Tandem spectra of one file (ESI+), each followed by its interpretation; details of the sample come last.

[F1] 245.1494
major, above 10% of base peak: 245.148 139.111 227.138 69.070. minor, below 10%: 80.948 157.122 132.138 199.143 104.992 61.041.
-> Ion C11H21N2O4+, likely [M+H]+ of C11H20N2O4; structure open. It comes off at 0.4 min.
Candidates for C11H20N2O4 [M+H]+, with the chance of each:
  2-(carbamoylcarbamoyl)-2-ethyl-3-methylhexanoic acid, CCCC(C)C(CC)(C(=O)O)C(=O)NC(N)=O (39%)
  none of these (61%)
Assigned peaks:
  245.148 C11H21N2O4+ precursor
  227.138 C11H19N2O3+ loss of H2O
  199.143 C10H19N2O2+ loss of CH2O2
  157.122 C9H17O2+ loss of C2H4N2O2
  139.111 C9H15O+
  132.138 C7H18NO+
  69.070 C5H9+

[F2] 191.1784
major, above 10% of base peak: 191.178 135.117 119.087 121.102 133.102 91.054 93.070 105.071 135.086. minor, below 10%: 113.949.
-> Composition C14H23+; not identified further. It comes off at 0.8 min.
Assigned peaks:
  191.178 C14H23+ precursor
  135.117 C10H15+ loss of C4H8
  133.102 C10H13+ loss of C4H10
  121.102 C9H13+ loss of C5H10
  119.087 C9H11+ loss of C5H12
  105.071 C8H9+ loss of C6H14
  93.070 C7H9+ loss of C7H14
  91.054 C7H7+

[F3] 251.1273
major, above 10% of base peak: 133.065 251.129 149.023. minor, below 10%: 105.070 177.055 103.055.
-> Tentative composition C14H19O4+. Class: Benzene and substituted derivatives. It comes off at 0.9 min.
Assigned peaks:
  251.129 C14H19O4+ precursor
  177.055 C10H9O3+ loss of C4H10O
  149.023 C8H5O3+
  133.065 C9H9O+
  105.070 C8H9+
  103.055 C8H7+

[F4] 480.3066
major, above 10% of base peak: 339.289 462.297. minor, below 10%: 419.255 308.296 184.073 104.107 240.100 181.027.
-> Composition C23H47NO7P+; not identified further. Class: Glycerophospholipids. It comes off at 1.9 min.
Assigned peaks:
  462.297 C23H45NO6P+ loss of H2O
  419.255 C21H40O6P+ loss of C2H7NO
  339.289 C21H39O3+
  308.296 C20H38NO+
  184.073 C5H15NO4P+
  104.107 C5H14NO+

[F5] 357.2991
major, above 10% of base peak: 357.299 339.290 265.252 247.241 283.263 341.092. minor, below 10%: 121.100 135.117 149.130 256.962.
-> Composition C21H41O4+; not identified further. Class: Glycerolipids. It comes off at 2.9 min.
Assigned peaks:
  357.299 C21H41O4+ precursor
  339.290 C21H39O3+ loss of H2O
  283.263 C18H35O2+ loss of C3H6O2
  265.252 C18H33O+ loss of C3H8O3
  247.241 C18H31+
  135.117 C10H15+
  121.100 C9H13+

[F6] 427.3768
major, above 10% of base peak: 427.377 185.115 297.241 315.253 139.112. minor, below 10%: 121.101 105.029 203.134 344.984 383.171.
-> Ion C26H51O4+, likely [M+H]+ of C26H50O4; structure open. Class: Fatty Acyls. It comes off at 5.6 min.
Candidates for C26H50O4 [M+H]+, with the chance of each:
  Dioctyl sebacate, CCCCCCCCOC(=O)CCCCCCCCC(=O)OCCCCCCCC (30%)
  bis (2ethylhexyl) sebacate, CCCCC(CC)COC(=O)CCCCCCCCC(=O)OCC(CC)CCCC (14%)
  bis(6-methylheptyl) decanedioate, CC(C)CCCCCOC(=O)CCCCCCCCC(=O)OCCCCCC(C)C (4%)
  none of these (52%)
Assigned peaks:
  427.377 C26H51O4+ precursor
  315.253 C18H35O4+
  297.241 C18H33O3+
  185.115 C10H17O3+
  139.112 C9H15O+
  121.101 C9H13+

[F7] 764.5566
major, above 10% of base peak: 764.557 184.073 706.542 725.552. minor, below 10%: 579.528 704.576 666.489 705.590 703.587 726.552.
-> Lipid: PC O-36:6 (C44H78NO7P, [M+H]+). It comes off at 5.9 min.
Assigned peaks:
  764.557 C44H79NO7P+ precursor
  725.552 C42H78O7P+ loss of C2HN
  666.489 C38H69NO6P+ loss of C6H10O
  184.073 C5H15NO4P+

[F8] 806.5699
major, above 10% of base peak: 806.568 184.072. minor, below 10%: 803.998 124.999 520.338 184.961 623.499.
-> Lipid PC 38:6 (C46H80NO8P, [M+H]+); chains and positions are not fixed. It comes off at 5.9 min.
Assigned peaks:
  806.568 C46H81NO8P+ precursor
  520.338 C26H51NO7P+
  184.072 C5H15NO4P+
  124.999 C2H6O4P+

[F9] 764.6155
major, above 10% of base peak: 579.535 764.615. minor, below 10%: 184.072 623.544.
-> Not annotated. It comes off at 7.0 min.

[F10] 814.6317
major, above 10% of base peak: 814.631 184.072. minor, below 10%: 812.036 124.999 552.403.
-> Ion C46H89NO8P+, likely [M+H]+ of C46H88NO8P; structure open. Class: Glycerophospholipids. It comes off at 7.4 min.
Assigned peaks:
  814.631 C46H89NO8P+ precursor
  552.403 C28H59NO7P+
  184.072 C5H15NO4P+
  124.999 C2H6O4P+

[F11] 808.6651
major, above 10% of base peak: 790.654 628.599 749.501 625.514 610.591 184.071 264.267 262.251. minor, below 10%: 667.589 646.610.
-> Ion C48H90NO8+, likely [M+H]+ of C48H89NO8; structure open. Class: Sphingolipids. It comes off at 7.6 min.
Assigned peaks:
  790.654 C48H88NO7+ loss of H2O
  667.589 C41H79O6+
  646.610 C42H80NO3+
  628.599 C42H78NO2+
  610.591 C42H76NO+
  264.267 C18H34N+
  262.251 C18H32N+

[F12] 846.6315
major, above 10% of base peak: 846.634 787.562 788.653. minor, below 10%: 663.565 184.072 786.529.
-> Ion C48H90NNaO7P+, likely [M+Na]+ of C48H90NO7P; structure open. Class: Glycerophospholipids. It comes off at 7.8 min.
Assigned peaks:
  846.634 C48H90NNaO7P+ precursor
  787.562 C45H81NaO7P+ loss of C3H9N

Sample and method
Sample origin: Mus musculus
Study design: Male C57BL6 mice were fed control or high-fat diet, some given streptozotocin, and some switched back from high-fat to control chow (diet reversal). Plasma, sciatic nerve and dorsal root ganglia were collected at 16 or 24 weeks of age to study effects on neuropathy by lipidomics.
Sample: treatment: high-fat diet plus streptozotocin; strain: C57BL/6; material: plasma; time: 16 weeks of age
Project: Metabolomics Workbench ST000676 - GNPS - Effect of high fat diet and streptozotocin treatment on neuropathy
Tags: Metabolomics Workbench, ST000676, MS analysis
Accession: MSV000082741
